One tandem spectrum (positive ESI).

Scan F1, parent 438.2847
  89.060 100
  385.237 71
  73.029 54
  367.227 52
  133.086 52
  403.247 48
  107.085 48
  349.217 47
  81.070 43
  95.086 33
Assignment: Ion formula C24H40NO6+; adduct and structure open. tR 3.8 min.
Peaks:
- 73.029 C3H5O2+
- 81.070 C6H9+
- 95.086 C7H11+
- 107.085 C8H11+
- 349.217 C24H29O2+ (loss of H11NO4)
- 367.227 C24H31O3+ (loss of H9NO3)
- 385.237 C24H33O4+ (loss of 2 H2O + NH3)
- 403.247 C24H35O5+ (loss of H2O + NH3)

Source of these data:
Sample origin: Rattus norvegicus
Acquired on: maXis
Preparation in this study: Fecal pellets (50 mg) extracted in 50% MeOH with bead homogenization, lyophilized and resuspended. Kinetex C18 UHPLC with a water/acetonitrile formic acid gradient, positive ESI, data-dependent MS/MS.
Material: feces
Method: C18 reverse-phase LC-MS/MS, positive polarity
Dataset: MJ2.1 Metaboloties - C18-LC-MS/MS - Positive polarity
Tags: MJ2.1 metabolites
MassIVE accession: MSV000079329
